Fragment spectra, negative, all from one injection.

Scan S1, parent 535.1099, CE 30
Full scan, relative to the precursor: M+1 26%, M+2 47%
pic 125.0242 / 4
pic 133.0294 / 11 (C8H5O2-)
pic 135.0445 / 24 (C8H7O2-)
pic 161.0241 / 100 (C9H5O3-)
pic 179.0342 / 48 (C9H7O4-)
pic 323.0744 / 5
pic 365.0890 / 24
pic 491.1211 / 10
pic 515.1198 / 16
pic 516.1162 / 4
Result: Ion C24H23O14-, likely [M-H]- of C24H24O14; structure open. Likely class: Cinnamic acids and derivatives. It comes off at 231 s.

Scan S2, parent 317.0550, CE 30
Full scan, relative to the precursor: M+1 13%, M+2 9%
pic 125.0248 / 28 (C6H5O3-)
pic 127.0396 / 16 (C6H7O3-)
pic 134.9769 / 25
pic 148.9912 / 35 (C4H5O4S-)
pic 152.9865 / 60 (C3H5O5S-)
pic 164.9856 / 100 (C4H5O5S-)
pic 206.9981 / 27
pic 225.0075 / 79 (C6H9O7S- (C3H8O3 lost))
pic 317.0557 / 66 (C9H17O10S- precursor)
Result: Ion C9H17O10S-, likely [M-H]- of C9H18O10S; structure open. It comes off at 43 s.
Structure candidates for C9H18O10S [M-H]-, most likely first: O=S(=O)(O)CC1OC(OCC(O)CO)C(O)C(O)C1O (44%) | O=S(=O)(O)CC1OC(OC(CO)CO)C(O)C(O)C1O (19%) | none of these (37%)

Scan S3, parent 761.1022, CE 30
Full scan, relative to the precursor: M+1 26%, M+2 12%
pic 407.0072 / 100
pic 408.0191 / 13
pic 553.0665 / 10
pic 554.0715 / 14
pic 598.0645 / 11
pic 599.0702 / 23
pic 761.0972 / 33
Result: Not annotated. It comes off at 185 s.

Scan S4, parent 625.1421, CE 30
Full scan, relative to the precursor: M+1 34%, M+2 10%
pic 178.9977 / 5
pic 271.0260 / 3
pic 299.0203 / 3
pic 300.0275 / 100 (C15H8O7-•)
pic 301.0353 / 24 (C15H9O7-)
pic 625.1443 / 52 (C27H29O17- precursor)
Result: C27H30O17, [M-H]-, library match (level 2). SMILES O=c1c(OC2OC(CO)C(OC3OC(CO)C(O)C(O)C3O)C(O)C2O)c(-c2ccc(O)c(O)c2)oc2cc(O)cc(O)c12 Ambiguous: Quercetin 3-gentiobioside (O=c1c(OC2OC(COC3OC(CO)C(O)C(O)C3O)C(O)C(O)C2O)c(-c2ccc(O)c(O)c2)oc2cc(O)cc(O)c12) fits too. Belongs to Flavonoids. It comes off at 221 s.

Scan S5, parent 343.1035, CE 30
pic 137.0609 / 100 (C8H9O2-)
pic 157.0002 / 48
pic 181.0510 / 100 (C9H9O4-)
pic 328.0641 / 31
Result: Ion C15H19O9-, likely [M-H]- of C15H20O9; structure open. It comes off at 157 s.
Structure candidates for C15H20O9 [M-H]-, most likely first: O=C(O)CCc1cccc(O)c1OC1OC(CO)C(O)C(O)C1O (30%) | O=C(O)CCc1ccc(O)cc1OC1OC(CO)C(O)C(O)C1O (3%) | none of these (67%)

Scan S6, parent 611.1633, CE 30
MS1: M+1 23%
pic 323.0770 / 10 (C15H15O8-)
pic 371.0779 / 82 (C19H15O8-)
pic 401.0880 / 100 (C20H17O9-)
pic 431.0988 / 42 (C21H19O10-)
pic 473.1051 / 16
pic 485.1115 / 9
Result: Ion C27H31O16-, likely [M-H]- of C27H32O16; structure open. It comes off at 197 s.
Structure candidates for C27H32O16 [M-H]-, most likely first: Hydroxysafflor Yellow A, O=C1C(=C(O)C=Cc2ccc(O)cc2)C(O)=C(C2OC(CO)C(O)C(O)C2O)C(=O)C1(O)C1OC(CO)C(O)C(O)C1O (5%) | O=C(CC(=O)c1c(O)c(C2OC(CO)C(O)C(O)C2O)c(O)c(C2OC(CO)C(O)C(O)C2O)c1O)c1ccc(O)cc1 (4%) | O=C1CC(O)(c2ccc(O)cc2)Oc2c1c(O)c(C1OC(CO)C(O)C(O)C1O)c(O)c2C1OC(CO)C(O)C(O)C1O (4%) | O=C1CC(c2ccc(O)c(O)c2)Oc2c1c(O)c(C1OC(CO)C(O)C(O)C1O)c(O)c2C1OC(CO)C(O)C(O)C1O (in silico) (3%) | none of these (84%)

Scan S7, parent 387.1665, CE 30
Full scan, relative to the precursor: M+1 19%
pic 101.0241 / 24 (C4H5O3-)
pic 113.0239 / 35 (C5H5O3-)
pic 163.1127 / 100 (C11H15O-)
pic 207.1017 / 51 (C12H15O3-)
pic 225.1118 / 15
pic 387.1679 / 37 (C18H27O9- precursor)
Result: Ion C18H27O9-, likely [M-H]- of C18H28O9; structure open. Likely class: Fatty Acyls. It comes off at 222 s.
Structure candidates for C18H28O9 [M-H]-, most likely first: 12:4+3O fatty acyl hexoside, O=C(O)CC1CCC(=O)C1CC=CCCOC1OC(CO)C(O)C(O)C1O (7%) | beta-Glucopyranosyl-11-hydroxyjasmonic acid, CC(C=CCC1C(=O)CCC1CC(=O)O)OC1OC(CO)C(O)C(O)C1O (5%) | CC=CC(CC1C(=O)CCC1CC(=O)O)OC1OC(CO)C(O)C(O)C1O (4%) | none of these (84%)

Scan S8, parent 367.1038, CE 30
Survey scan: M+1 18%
pic 127.0419 / 8
pic 134.0372 / 47 (C8H6O2-•)
pic 139.1673 / 4
pic 152.0114 / 5
pic 173.0452 / 50 (C7H9O5-)
pic 191.0565 / 100 (C7H11O6-)
pic 193.0505 / 29 (C10H9O4-)
pic 259.0632 / 9
pic 302.0419 / 5
Result: The ion is C17H19O9-. Likely class: Organooxygen compounds. It comes off at 220 s.

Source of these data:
Species: Ipomoea batatas
Mass spectrometer: Shimadzu LCMS-9030
Sample metadata: method: reversed-phase C18, negative mode, Shimadzu LCMS-9030 qTOF; extract: 80% methanol; material: leaves; strain: Blesbok; chromatography: Reversed phase; Shim pack Velox C18 (100 x 2.1 mm, 2.7 um); number: 3
Project: Metabolomic profiles of sweet potato (Ipomoea batatas) cultivars: Insights into biochemical differences
